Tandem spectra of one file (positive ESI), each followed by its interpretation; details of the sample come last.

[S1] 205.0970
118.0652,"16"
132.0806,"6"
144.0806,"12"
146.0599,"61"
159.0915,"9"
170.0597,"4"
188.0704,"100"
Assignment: Level 2: Tryptophan | C11H12N2O2 | [M+H]+ | NC(Cc1c[nH]c2ccccc12)C(=O)O Ambiguous: O=C(O)CNCc1c[nH]c2ccccc12 fits too. Class: Indoles and derivatives. RT = 5.0 min.
Assigned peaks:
  188.0704: C11H10NO2+ (NH3 lost)
  170.0597: C11H8NO+ (H2O + NH3 lost)
  159.0915: C10H11N2+ (CH2O2 lost)
  146.0599: C9H8NO+ (C2H5NO lost)
  144.0806: C10H10N+ (CH3NO2 lost)
  132.0806: C9H10N+ (C2H3NO2 lost)
  118.0652: C8H8N+ (C3H5NO2 lost)

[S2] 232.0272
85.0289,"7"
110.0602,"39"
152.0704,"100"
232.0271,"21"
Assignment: C8H9NO5S, seen as [M+H]+; assigned to Paracetamol sulfate, CC(=O)Nc1ccc(OS(=O)(=O)O)cc1. Class: Organic sulfuric acids and derivatives. (p = 0.90). RT = 4.8 min.
Assigned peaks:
  232.0271: precursor
  152.0704: C8H10NO2+ (SO3 lost)
  110.0602: C6H8NO+
  85.0289: C4H5O2+
Possible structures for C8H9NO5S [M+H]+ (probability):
  Paracetamol sulfate, CC(=O)Nc1ccc(OS(=O)(=O)O)cc1, p=90%
  other, p=10%

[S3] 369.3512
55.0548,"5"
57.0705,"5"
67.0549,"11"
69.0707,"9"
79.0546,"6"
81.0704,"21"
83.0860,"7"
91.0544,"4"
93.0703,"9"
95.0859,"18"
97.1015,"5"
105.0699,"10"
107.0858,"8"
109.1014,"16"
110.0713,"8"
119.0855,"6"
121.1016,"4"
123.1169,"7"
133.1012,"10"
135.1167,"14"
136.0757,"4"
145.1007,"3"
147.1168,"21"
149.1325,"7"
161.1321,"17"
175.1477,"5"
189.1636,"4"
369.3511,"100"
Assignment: Ion formula C27H45+; adduct and structure open. Class: Steroids and steroid derivatives. (p = 1.00). RT = 5.0 min.
Assigned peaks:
  369.3511: precursor
  189.1636: C14H21+
  175.1477: C13H19+
  161.1321: C12H17+
  149.1325: C11H17+
  147.1168: C11H15+
  145.1007: C11H13+
  135.1167: C10H15+
  133.1012: C10H13+
  123.1169: C9H15+
  121.1016: C9H13+
  119.0855: C9H11+
  109.1014: C8H13+
  107.0858: C8H11+
  105.0699: C8H9+
  97.1015: C7H13+
  95.0859: C7H11+
  93.0703: C7H9+
  91.0544: C7H7+
  83.0860: C6H11+
  81.0704: C6H9+
  79.0546: C6H7+
  69.0707: C5H9+
  67.0549: C5H7+
  57.0705: C4H9+
  55.0548: C4H7+

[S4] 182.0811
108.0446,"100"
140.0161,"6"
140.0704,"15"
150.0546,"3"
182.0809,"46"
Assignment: Ion formula C9H12NO3+; adduct and structure open. (p = 1.00). RT = 4.7 min.
Assigned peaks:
  182.0809: precursor
  140.0704: C7H10NO2+ (C2H2O lost)
  108.0446: C6H6NO+ (C3H6O2 lost)

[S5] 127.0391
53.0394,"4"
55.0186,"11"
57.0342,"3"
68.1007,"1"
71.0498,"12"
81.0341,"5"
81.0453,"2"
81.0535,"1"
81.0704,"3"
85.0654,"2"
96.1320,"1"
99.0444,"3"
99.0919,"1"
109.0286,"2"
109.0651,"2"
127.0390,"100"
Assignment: Ion formula C6H7O3+; adduct and structure open. Class: Pyrans. (p = 1.00). RT = 5.1 min.
Assigned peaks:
  127.0390: precursor
  109.0286: C6H5O2+ (H2O lost)
  99.0444: C5H7O2+ (CO lost)
  81.0341: C5H5O+ (CH2O2 lost)
  71.0498: C4H7O+ (C2O2 lost)
  57.0342: C3H5O+ (C3H2O2 lost)
  55.0186: C3H3O+ (C3H4O2 lost)
  53.0394: C4H5+ (C2H2O3 lost)

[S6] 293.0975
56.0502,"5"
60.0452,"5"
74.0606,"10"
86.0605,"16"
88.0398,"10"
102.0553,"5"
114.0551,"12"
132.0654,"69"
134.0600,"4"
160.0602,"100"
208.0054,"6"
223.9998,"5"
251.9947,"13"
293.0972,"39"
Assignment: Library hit: EDTA; C10H16N2O8; [M+H]+; O=C(O)CN(CCN(CC(=O)O)CC(=O)O)CC(=O)O. Compound class: Organic acids and derivatives / Carboxylic acids and derivatives. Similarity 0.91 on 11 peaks. RT = 4.8 min.
Assigned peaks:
  293.0972: precursor
  160.0602: C6H10NO4+
  132.0654: C5H10NO3+
  114.0551: C5H8NO2+
  102.0553: C4H8NO2+
  88.0398: C3H6NO2+
  86.0605: C4H8NO+
  74.0606: C3H8NO+
  60.0452: C2H6NO+
  56.0502: C3H6N+

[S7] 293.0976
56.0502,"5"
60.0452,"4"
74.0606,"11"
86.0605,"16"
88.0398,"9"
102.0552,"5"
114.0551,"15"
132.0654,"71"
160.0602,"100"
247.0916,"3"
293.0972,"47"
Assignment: Neutral formula C10H16N2O8 ([M+H]+); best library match EDTA, SMILES O=C(O)CN(CCN(CC(=O)O)CC(=O)O)CC(=O)O. Stereochemistry is not determined. Belongs to Organic acids and derivatives / Carboxylic acids and derivatives. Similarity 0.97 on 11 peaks. RT = 5.0 min.
Assigned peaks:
  293.0972: precursor
  160.0602: C6H10NO4+
  132.0654: C5H10NO3+
  114.0551: C5H8NO2+
  102.0552: C4H8NO2+
  88.0398: C3H6NO2+
  86.0605: C4H8NO+
  74.0606: C3H8NO+
  60.0452: C2H6NO+
  56.0502: C3H6N+

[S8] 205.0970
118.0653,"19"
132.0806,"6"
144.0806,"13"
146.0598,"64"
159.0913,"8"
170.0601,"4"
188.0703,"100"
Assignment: Ion formula C11H13N2O2+; adduct and structure open. Class: Indoles and derivatives. (p = 1.00). RT = 4.9 min.
Assigned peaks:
  188.0703: C11H10NO2+ (NH3 lost)
  170.0601: C11H8NO+ (H2O + NH3 lost)
  159.0913: C10H11N2+ (CH2O2 lost)
  146.0598: C9H8NO+ (C2H5NO lost)
  144.0806: C10H10N+ (CH3NO2 lost)
  132.0806: C9H10N+ (C2H3NO2 lost)
  118.0653: C8H8N+ (C3H5NO2 lost)

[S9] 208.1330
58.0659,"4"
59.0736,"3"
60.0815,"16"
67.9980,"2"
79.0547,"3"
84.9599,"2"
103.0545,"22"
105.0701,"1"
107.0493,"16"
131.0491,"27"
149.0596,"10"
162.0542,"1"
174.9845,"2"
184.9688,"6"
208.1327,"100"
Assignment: Ion formula C12H18NO2+; adduct and structure open. (p = 1.00). RT = 4.8 min.
Assigned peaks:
  208.1327: precursor
  149.0596: C9H9O2+ (C3H9N lost)
  131.0491: C9H7O+ (C3H11NO lost)
  107.0493: C7H7O+
  105.0701: C8H9+
  103.0545: C8H7+
  79.0547: C6H7+
  60.0815: C3H10N+
  58.0659: C3H8N+
Possible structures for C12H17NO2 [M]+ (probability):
  Phenylalanine betaine, C[N+](C)(C)C(Cc1ccccc1)C(=O)[O-], p=11%
  other, p=89%

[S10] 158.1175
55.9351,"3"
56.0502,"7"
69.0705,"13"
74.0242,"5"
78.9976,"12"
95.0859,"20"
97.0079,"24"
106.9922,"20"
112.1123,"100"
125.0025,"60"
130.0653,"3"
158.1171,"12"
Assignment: Ion formula C8H16NO2+; adduct and structure open. Class: Carboxylic acids and derivatives. (p = 0.99). RT = 4.9 min.
Assigned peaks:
  158.1171: precursor
  112.1123: C7H14N+ (CH2O2 lost)
  95.0859: C7H11+ (CH5NO2 lost)
  74.0242: C2H4NO2+ (C6H12 lost)
  69.0705: C5H9+ (C3H7NO2 lost)
  56.0502: C3H6N+
Possible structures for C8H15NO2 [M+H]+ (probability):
  2-aminooct-5-enoic acid, CCC=CCCC(N)C(=O)O, p=28%
  5-propylpyrrolidine-2-carboxylic acid, CCCC1CCC(C(=O)O)N1, p=4%
  other, p=68%

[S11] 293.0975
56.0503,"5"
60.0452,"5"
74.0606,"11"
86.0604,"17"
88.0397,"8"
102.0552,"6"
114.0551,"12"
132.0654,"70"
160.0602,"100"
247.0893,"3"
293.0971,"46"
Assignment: Level 2: EDTA | C10H16N2O8 | [M+H]+ | O=C(O)CN(CCN(CC(=O)O)CC(=O)O)CC(=O)O Isomers are not excluded. Class: Carboxylic acids and derivatives. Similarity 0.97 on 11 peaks. RT = 4.9 min.
Assigned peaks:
  293.0971: precursor
  160.0602: C6H10NO4+
  132.0654: C5H10NO3+
  114.0551: C5H8NO2+
  102.0552: C4H8NO2+
  88.0397: C3H6NO2+
  86.0604: C4H8NO+
  74.0606: C3H8NO+
  60.0452: C2H6NO+
  56.0503: C3H6N+

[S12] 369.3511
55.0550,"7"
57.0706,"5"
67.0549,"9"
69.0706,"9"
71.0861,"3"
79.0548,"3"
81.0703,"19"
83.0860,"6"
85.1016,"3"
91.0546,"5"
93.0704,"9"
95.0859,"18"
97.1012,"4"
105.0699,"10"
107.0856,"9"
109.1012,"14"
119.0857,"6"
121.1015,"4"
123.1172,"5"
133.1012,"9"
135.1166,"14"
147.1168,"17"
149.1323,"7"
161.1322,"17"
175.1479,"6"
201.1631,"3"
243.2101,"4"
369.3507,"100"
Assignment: Ion formula C27H45+; adduct and structure open. Class: Steroids and steroid derivatives. (p = 1.00). RT = 5.1 min.
Assigned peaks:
  369.3507: precursor
  175.1479: C13H19+
  161.1322: C12H17+
  149.1323: C11H17+
  147.1168: C11H15+
  135.1166: C10H15+
  133.1012: C10H13+
  123.1172: C9H15+
  121.1015: C9H13+
  119.0857: C9H11+
  109.1012: C8H13+
  107.0856: C8H11+
  105.0699: C8H9+
  97.1012: C7H13+
  95.0859: C7H11+
  93.0704: C7H9+
  91.0546: C7H7+
  85.1016: C6H13+
  83.0860: C6H11+
  81.0703: C6H9+
  79.0548: C6H7+
  71.0861: C5H11+
  69.0706: C5H9+
  67.0549: C5H7+
  57.0706: C4H9+
  55.0550: C4H7+
Possible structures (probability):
  Cholestan-3-One, CC(C)CCCC(C)C1CCC2C3CCC4CC(=O)CCC4(C)C3CCC12C as [M+H-H2O]+, p=18%
  5-beta-cholestan-3-beta,6-beta-diol, CC(C)CCCC(C)C1CCC2C3CC(O)C4CC(O)CCC4(C)C3CCC12C as [M+H-2H2O]+, p=7%
  5beta-cholestane-3alpha,7alpha-diol, CC(C)CCCC(C)C1CCC2C3C(O)CC4CC(O)CCC4(C)C3CCC12C as [M+H-2H2O]+, p=6%
  5alpha-Hydroxycholesterol, CC(C)CCCC(C)C1CCC2C3CCC4(O)CC(O)CCC4(C)C3CCC12C as [M+H-2H2O]+, p=6%
  CC(C)CCCC(C)C1CCC2C3CCC4CC(O)CC(O)C4(C)C3CCC12C as [M+H-2H2O]+, p=5%
  other, p=58%

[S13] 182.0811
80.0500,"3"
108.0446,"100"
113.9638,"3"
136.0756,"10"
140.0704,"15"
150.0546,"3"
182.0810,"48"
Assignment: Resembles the [M+H]+ spectrum of 3-Hydroxyacetaminophen (CC(=O)Nc1ccc(O)c(O)c1, m/z 168.0655); the precursor differs by +CH2. Ion C9H12NO3+, neutral C9H11NO3. Treat the relationship as a lead only. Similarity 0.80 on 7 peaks. RT = 4.9 min.
Assigned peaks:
  182.0810: precursor
  150.0546: C8H8NO2+ (CH4O lost)
  140.0704: C7H10NO2+ (C2H2O lost)
  136.0756: C8H10NO+ (CH2O2 lost)
  108.0446: C6H6NO+ (C3H6O2 lost)
  80.0500: C5H6N+

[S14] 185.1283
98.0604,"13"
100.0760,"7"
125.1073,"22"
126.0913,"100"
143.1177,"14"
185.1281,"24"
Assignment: Ion formula C9H17N2O2+; adduct and structure open. Class: Pyrrolidines. (p = 1.00). RT = 4.8 min.
Assigned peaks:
  185.1281: precursor
  143.1177: C7H15N2O+ (C2H2O lost)
  126.0913: C7H12NO+ (C2H5NO lost)
  125.1073: C7H13N2+ (C2H4O2 lost)
  100.0760: C5H10NO+ (C4H7NO lost)
  98.0604: C5H8NO+ (C4H9NO lost)

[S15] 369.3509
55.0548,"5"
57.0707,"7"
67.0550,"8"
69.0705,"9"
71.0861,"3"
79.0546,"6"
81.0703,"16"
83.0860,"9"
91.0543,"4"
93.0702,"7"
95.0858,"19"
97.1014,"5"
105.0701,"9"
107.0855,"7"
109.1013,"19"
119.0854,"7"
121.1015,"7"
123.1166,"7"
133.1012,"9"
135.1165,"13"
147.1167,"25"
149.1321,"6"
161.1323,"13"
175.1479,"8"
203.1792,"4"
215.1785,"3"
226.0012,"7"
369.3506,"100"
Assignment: Ion formula C27H45+; adduct and structure open. Class: Steroids and steroid derivatives. (p = 1.00). RT = 4.8 min.
Assigned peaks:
  369.3506: precursor
  203.1792: C15H23+
  175.1479: C13H19+
  161.1323: C12H17+
  149.1321: C11H17+
  147.1167: C11H15+
  135.1165: C10H15+
  133.1012: C10H13+
  123.1166: C9H15+
  121.1015: C9H13+
  119.0854: C9H11+
  109.1013: C8H13+
  107.0855: C8H11+
  105.0701: C8H9+
  97.1014: C7H13+
  95.0858: C7H11+
  93.0702: C7H9+
  91.0543: C7H7+
  83.0860: C6H11+
  81.0703: C6H9+
  79.0546: C6H7+
  71.0861: C5H11+
  69.0705: C5H9+
  67.0550: C5H7+
  57.0707: C4H9+
  55.0548: C4H7+

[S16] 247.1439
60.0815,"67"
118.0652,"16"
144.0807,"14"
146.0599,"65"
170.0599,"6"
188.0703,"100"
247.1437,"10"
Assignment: C14H19N2O2, seen as [M]+; assigned to Hypaphorine, C[N+](C)(C)C(Cc1c[nH]c2ccccc12)C(=O)O. Class: Carboxylic acids and derivatives. (p = 0.90). RT = 5.0 min.
Assigned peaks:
  247.1437: precursor
  188.0703: C11H10NO2+ (C3H9N lost)
  170.0599: C11H8NO+ (C3H11NO lost)
  146.0599: C9H8NO+
  144.0807: C10H10N+
  118.0652: C8H8N+
  60.0815: C3H10N+ protonated trimethylamine
Possible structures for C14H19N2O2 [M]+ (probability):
  Hypaphorine, C[N+](C)(C)C(Cc1c[nH]c2ccccc12)C(=O)O, p=90%
  other, p=10%

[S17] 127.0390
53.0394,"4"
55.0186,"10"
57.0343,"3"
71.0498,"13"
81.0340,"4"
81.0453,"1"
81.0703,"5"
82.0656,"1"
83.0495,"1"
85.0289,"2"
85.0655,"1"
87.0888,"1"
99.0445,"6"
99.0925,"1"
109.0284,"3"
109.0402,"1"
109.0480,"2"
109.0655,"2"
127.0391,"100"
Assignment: Ion formula C6H7O3+; adduct and structure open. Class: Pyrans. (p = 1.00). RT = 4.9 min.
Assigned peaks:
  127.0391: precursor
  109.0284: C6H5O2+ (H2O lost)
  99.0445: C5H7O2+ (CO lost)
  85.0289: C4H5O2+ (C2H2O lost)
  83.0495: C5H7O+ (CO2 lost)
  81.0340: C5H5O+ (CH2O2 lost)
  71.0498: C4H7O+ (C2O2 lost)
  57.0343: C3H5O+ (C3H2O2 lost)
  55.0186: C3H3O+ (C3H4O2 lost)
  53.0394: C4H5+ (C2H2O3 lost)

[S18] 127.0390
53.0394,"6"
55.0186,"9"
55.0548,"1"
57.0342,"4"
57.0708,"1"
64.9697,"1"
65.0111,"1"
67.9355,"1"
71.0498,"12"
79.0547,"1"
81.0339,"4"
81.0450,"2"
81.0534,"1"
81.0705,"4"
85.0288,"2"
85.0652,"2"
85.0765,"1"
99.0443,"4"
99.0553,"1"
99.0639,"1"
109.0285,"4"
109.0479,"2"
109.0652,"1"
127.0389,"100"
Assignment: Ion formula C6H7O3+; adduct and structure open. (p = 1.00). RT = 4.8 min.
Assigned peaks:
  127.0389: precursor
  109.0285: C6H5O2+ (H2O lost)
  99.0443: C5H7O2+ (CO lost)
  85.0288: C4H5O2+ (C2H2O lost)
  81.0339: C5H5O+ (CH2O2 lost)
  71.0498: C4H7O+ (C2O2 lost)
  57.0342: C3H5O+ (C3H2O2 lost)
  55.0548: C4H7+ (C2O3 lost)
  55.0186: C3H3O+ (C3H4O2 lost)
  53.0394: C4H5+ (C2H2O3 lost)

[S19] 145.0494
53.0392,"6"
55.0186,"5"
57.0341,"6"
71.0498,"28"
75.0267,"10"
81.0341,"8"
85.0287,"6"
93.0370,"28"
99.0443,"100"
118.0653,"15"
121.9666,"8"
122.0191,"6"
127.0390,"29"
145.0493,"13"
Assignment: Ion formula C6H9O4+; adduct and structure open. (p = 1.00). RT = 4.9 min.
Assigned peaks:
  145.0493: precursor
  127.0390: C6H7O3+ (H2O lost)
  99.0443: C5H7O2+ (CH2O2 lost)
  85.0287: C4H5O2+ (C2H4O2 lost)
  81.0341: C5H5O+ (CH2O2 + H2O lost)
  71.0498: C4H7O+ (C2H2O3 lost)
  57.0341: C3H5O+ (C3H4O3 lost)
  55.0186: C3H3O+ (C3H6O3 lost)
  53.0392: C4H5+ (C2H4O4 lost)

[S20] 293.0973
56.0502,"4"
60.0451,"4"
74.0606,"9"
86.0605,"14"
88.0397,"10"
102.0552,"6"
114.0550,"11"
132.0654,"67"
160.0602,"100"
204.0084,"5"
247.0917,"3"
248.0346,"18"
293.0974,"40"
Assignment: EDTA, C10H16N2O8, [M+H]+, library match (level 2). SMILES O=C(O)CN(CCN(CC(=O)O)CC(=O)O)CC(=O)O Regioisomers cannot be ruled out by MS2. Belongs to Organic acids and derivatives > Carboxylic acids and derivatives. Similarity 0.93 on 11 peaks. RT = 4.7 min.
Assigned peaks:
  293.0974: precursor
  160.0602: C6H10NO4+
  132.0654: C5H10NO3+
  114.0550: C5H8NO2+
  102.0552: C4H8NO2+
  88.0397: C3H6NO2+
  86.0605: C4H8NO+
  74.0606: C3H8NO+
  60.0451: C2H6NO+
  56.0502: C3H6N+

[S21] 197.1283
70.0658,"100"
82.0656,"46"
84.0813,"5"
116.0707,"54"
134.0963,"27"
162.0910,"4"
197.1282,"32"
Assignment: Ion formula C10H17N2O2+; adduct and structure open. Class: Carboxylic acids and derivatives. (p = 1.00). RT = 4.9 min.
Assigned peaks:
  197.1282: precursor
  162.0910: C10H12NO+ (H2O + NH3 lost)
  134.0963: C9H12N+ (CH5NO2 lost)
  116.0707: C5H10NO2+ (C5H7N lost)
  84.0813: C5H10N+
  82.0656: C5H8N+
  70.0658: C4H8N+

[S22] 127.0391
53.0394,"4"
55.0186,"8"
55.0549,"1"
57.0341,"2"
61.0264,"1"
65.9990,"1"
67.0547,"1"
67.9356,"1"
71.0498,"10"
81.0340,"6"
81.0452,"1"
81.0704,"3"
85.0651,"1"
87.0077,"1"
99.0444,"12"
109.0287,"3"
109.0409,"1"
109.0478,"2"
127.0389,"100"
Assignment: Ion formula C6H7O3+; adduct and structure open. (p = 1.00). RT = 5.0 min.
Assigned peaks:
  127.0389: precursor
  109.0287: C6H5O2+ (H2O lost)
  99.0444: C5H7O2+ (CO lost)
  87.0077: C3H3O3+ (C3H4 lost)
  81.0340: C5H5O+ (CH2O2 lost)
  71.0498: C4H7O+ (C2O2 lost)
  57.0341: C3H5O+ (C3H2O2 lost)
  55.0549: C4H7+ (C2O3 lost)
  55.0186: C3H3O+ (C3H4O2 lost)
  53.0394: C4H5+ (C2H2O3 lost)

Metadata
Sample origin: Homo sapiens
Study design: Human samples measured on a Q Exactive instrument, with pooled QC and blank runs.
Method: Q Exactive
Study: data grenoble-08-06-2020-blabla
